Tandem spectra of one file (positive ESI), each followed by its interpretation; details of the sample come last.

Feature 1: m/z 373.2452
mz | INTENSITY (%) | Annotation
242.1504 | 100 | C11H20N3O3+ (C6H13NO2 lost)
86.0960 | 82 | C5H12N+
197.1297 | 48 | C10H17N2O2+ (C7H16N2O3 lost)
243.1340 | 43 | C11H19N2O4+ (C6H14N2O lost)
131.1176 | 43 | C6H15N2O+
132.1015 | 40 | C6H14NO2+
84.0438 | 25 | C4H6NO+
208.0979 | 15 | 
129.1028 | 12 | C6H13N2O+
214.1556 | 11 | C10H20N3O2+ (C7H13NO3 lost)
Annotation?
Likely formula C17H32N4O5 ([M+H]+, ion C17H33N4O5+). RT = 3.9 min

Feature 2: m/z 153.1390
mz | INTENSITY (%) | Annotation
153.1396 | 100 | C9H17N2+ (precursor)
96.0802 | 10 | C6H10N+ (C3H7N lost)
98.0834 | 7 | 
125.1058 | 7 | 
111.0918 | 6 | C6H11N2+ (C3H6 lost)
123.0948 | 2 | 
116.0586 | 2 | 
Identity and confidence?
The ion is C9H17N2+. Class: Azepanes. RT = 11.8 min

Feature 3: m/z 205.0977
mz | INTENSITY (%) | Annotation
118.0648 | 100 | C8H8N+ (*c1c[nH]c2ccccc12)
146.0601 | 92 | C9H8NO+ (C2H5NO lost)
143.0728 | 44 | 
144.0810 | 36 | C10H10N+ (CH3NO2 lost)
132.0807 | 27 | C9H10N+ (*Cc1c[nH]c2ccccc12)
115.0536 | 22 | C9H7+ (C2H6N2O2 lost)
142.0653 | 20 | C10H8N+ (CH5NO2 lost)
170.0605 | 18 | C11H8NO+ (H2O + NH3 lost)
130.0656 | 17 | C9H8N+ indolylmethyl (quinolinium)
159.0911 | 15 | C10H11N2+ tryptophan immonium
What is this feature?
[M+H]+ of Tryptophan (C11H12N2O2); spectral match. NC(Cc1c[nH]c2ccccc12)C(=O)O. Belongs to Indoles and derivatives. RT = 2.8 min

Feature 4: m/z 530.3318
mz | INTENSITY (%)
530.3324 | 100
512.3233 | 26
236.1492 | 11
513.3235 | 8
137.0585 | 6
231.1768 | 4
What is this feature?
Unassigned. RT = 4.9 min

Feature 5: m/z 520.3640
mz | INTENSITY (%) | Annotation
520.3633 | 100 | C30H50NO6+ (precursor)
184.0748 | 52 | 
479.2173 | 13 | 
236.1500 | 7 | C10H22NO5+
104.1078 | 7 | 
144.1021 | 5 | C7H14NO2+
185.0781 | 5 | 
195.0049 | 5 | 
120.9665 | 4 | 
258.1097 | 3 | 
Best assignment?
Lipid: LDGTS 20:5 (C30H49NO6, [M+H]+). RT = 6.1 min

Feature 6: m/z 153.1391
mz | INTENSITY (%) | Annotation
153.1391 | 100 | C9H17N2+ (precursor)
96.0805 | 11 | C6H10N+ (C3H7N lost)
125.1076 | 9 | C7H13N2+ (C2H4 lost)
111.0910 | 5 | C6H11N2+ (C3H6 lost)
98.0844 | 4 | 
108.0767 | 2 | 
Best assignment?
The ion is C9H17N2+. Class: Azepanes. RT = 12.3 min

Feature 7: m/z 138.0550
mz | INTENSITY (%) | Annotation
138.0553 | 100 | C7H8NO2+ (precursor)
94.0644 | 60 | C6H8N+ (CO2 lost)
78.0332 | 51 | C5H4N+ (C2H4O2 lost)
96.0438 | 33 | C5H6NO+ (C2H2O lost)
93.0566 | 18 | 
92.0488 | 17 | C6H6N+ (CH2O2 lost)
106.9472 | 15 | 
79.0397 | 12 | 
95.0676 | 7 | 
110.0615 | 6 | 
Identity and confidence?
The ion is C7H8NO2+. Class: Pyridines and derivatives. RT = 0.6 min

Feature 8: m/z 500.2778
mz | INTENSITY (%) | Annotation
359.2589 | 100 | C23H35O3+ (C2H8NO4P lost)
497.3696 | 36 | 
360.2612 | 22 | 
133.1011 | 12 | C10H13+
145.1024 | 12 | 
105.0707 | 11 | C8H9+
95.0851 | 10 | C7H11+
79.0533 | 10 | C6H7+
498.3677 | 10 | 
91.0536 | 9 | C7H7+
What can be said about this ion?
Lipid: LPE 20:5 (C25H42NO7P, [M+H]+). RT = 6.0 min

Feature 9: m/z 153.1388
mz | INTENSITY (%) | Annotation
153.1394 | 100 | C9H17N2+ (precursor)
125.1082 | 10 | C7H13N2+ (C2H4 lost)
98.0833 | 4 | 
111.0911 | 4 | C6H11N2+ (C3H6 lost)
96.0806 | 3 | C6H10N+ (C3H7N lost)
Best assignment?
The ion is C9H17N2+. Class: Azepanes. RT = 12.3 min

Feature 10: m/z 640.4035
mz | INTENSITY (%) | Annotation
456.2828 | 100 | C21H38N5O6+ (C9H16N2O2 lost)
183.1500 | 76 | C10H19N2O+
246.1450 | 54 | 
325.1884 | 51 | 
211.1452 | 49 | C11H19N2O2+
326.1727 | 43 | 
457.2859 | 31 | 
282.1830 | 22 | 
228.1364 | 21 | 
359.2310 | 15 | 
Which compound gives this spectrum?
Likely formula C30H53N7O8 ([M+H]+, ion C30H54N7O8+). Class: Polypeptides. RT = 4.3 min

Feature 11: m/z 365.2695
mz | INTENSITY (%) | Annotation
139.0390 | 100 | C7H7O3+
155.0343 | 94 | C7H7O4+
365.2691 | 78 | C22H37O4+ (precursor)
165.0549 | 51 | C9H9O3+
137.0600 | 17 | C8H9O2+
151.0393 | 9 | C8H7O3+
123.0440 | 8 | C7H7O2+
127.0389 | 8 | C6H7O3+
153.0544 | 8 | C8H9O3+
140.0429 | 6 | 
Identity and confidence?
The ion is C22H37O4+. Class: Organooxygen compounds. RT = 8.9 min

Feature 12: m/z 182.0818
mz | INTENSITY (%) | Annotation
91.0537 | 100 | C7H7+ (C2H5NO3 lost)
136.0755 | 53 | C8H10NO+ (CH2O2 lost)
119.0493 | 50 | C8H7O+ (CH5NO2 lost)
123.0437 | 44 | C7H7O2+ (C2H5NO lost)
95.0489 | 43 | C6H7O+ (C3H5NO2 lost)
121.0883 | 22 | 
107.0489 | 18 | C7H7O+ (C2H5NO2 lost)
165.0782 | 11 | 
164.0719 | 9 | 
97.9685 | 8 | 
Identity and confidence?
[M+H]+ of C9H11NO3. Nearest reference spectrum Tyrosine, NC(Cc1ccc(O)cc1)C(=O)O; the fit is partial, so an isomer is as likely. Compound class: Organic acids and derivatives > Carboxylic acids and derivatives. RT = 0.8 min

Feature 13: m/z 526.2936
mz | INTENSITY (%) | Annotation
385.2745 | 100 | C25H37O3+ (C2H8NO4P lost)
386.2778 | 31 | 
523.3853 | 19 | 
91.0534 | 13 | C7H7+
145.1013 | 12 | C11H13+
119.0859 | 12 | C9H11+
131.0845 | 12 | C10H11+
105.0692 | 11 | C8H9+
93.0690 | 10 | C7H9+
129.0698 | 10 | C10H9+
Annotation?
lysophosphatidylethanolamine; LPE 22:6; C27H44NO7P; [M+H]+. RT = 6.3 min

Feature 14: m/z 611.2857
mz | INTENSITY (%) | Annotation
611.2863 | 100 | C35H39N4O6+ (precursor)
567.2956 | 27 | C34H39N4O4+ (CO2 lost)
538.2569 | 18 | C34H36NO5+ (CH3N3O lost)
539.2614 | 10 | C32H35N4O4+ (C3H4O2 lost)
568.2960 | 8 | 
565.2831 | 7 | C34H37N4O4+ (CH2O2 lost)
609.3376 | 7 | 
494.2714 | 6 | C33H36NO3+ (C2H3N3O3 lost)
200.9537 | 5 | 
421.2439 | 4 | 
Which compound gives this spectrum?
Likely formula C35H38N4O6 ([M+H]+, ion C35H39N4O6+). Class: Tetrapyrroles and derivatives. RT = 6.9 min

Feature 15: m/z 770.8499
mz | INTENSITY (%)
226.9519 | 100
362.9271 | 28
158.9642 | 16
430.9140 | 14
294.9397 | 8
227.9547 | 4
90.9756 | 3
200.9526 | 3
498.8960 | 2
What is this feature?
Unknown. RT = 12.1 min

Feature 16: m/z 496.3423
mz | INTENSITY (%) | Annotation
184.0741 | 100 | 
104.1071 | 19 | C5H14NO+
496.3409 | 13 | C24H51NO7P+ (precursor)
185.0779 | 8 | 
236.1492 | 7 | 
86.0965 | 7 | C5H12N+
124.9995 | 6 | C2H6O4P+
258.1113 | 4 | 
313.2735 | 4 | 
478.3277 | 3 | 
Annotation?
Level 3: LPC 16:0 | C24H50NO7P | [M+H]+. The spectrum gives chain length, not branching or attachment site. RT = 6.6 min

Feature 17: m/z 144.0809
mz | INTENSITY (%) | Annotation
144.0809 | 100 | C10H10N+ (precursor)
115.0537 | 60 | C9H7+ (CH3N lost)
117.0572 | 57 | 
91.0549 | 18 | C7H7+ (C3H3N lost)
116.0583 | 13 | 
142.0657 | 12 | 
127.0535 | 11 | C10H7+ (NH3 lost)
128.0521 | 10 | 
89.0368 | 8 | 
103.0565 | 7 | 
What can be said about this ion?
The ion is C10H10N+. Class: Indoles and derivatives. RT = 3.1 min

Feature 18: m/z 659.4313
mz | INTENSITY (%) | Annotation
109.1009 | 100 | C8H13+
147.0806 | 31 | C10H11O+
213.1292 | 27 | 
157.1010 | 25 | C12H13+
135.0804 | 25 | C9H11O+
149.0965 | 22 | C10H13O+
199.1483 | 20 | C15H19+
197.1331 | 19 | C15H17+
171.1177 | 18 | C13H15+
161.0966 | 18 | C11H13O+
Best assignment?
C42H58O6, seen as [M+H]+. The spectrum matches Fucoxanthin, C(=CC=C(C)C=CC=C(C)C=C=C1C(C)(C)CC(OC(C)=O)CC1(C)O)C=C(C)C=CC=C(C)C(=O)CC12OC1(C)CC(O)CC2(C)C (MSI level 2). (Prenol lipids). RT = 8.6 min

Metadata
Organism: Kyphosus vaigiensis
MS platform: maXis
Preparation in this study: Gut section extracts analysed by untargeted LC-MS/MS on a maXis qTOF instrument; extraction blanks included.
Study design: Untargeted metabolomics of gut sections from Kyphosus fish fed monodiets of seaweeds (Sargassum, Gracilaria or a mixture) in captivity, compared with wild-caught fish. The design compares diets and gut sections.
Sample: setting: wild-caught; treatment: wild diet; material: stomach
Project: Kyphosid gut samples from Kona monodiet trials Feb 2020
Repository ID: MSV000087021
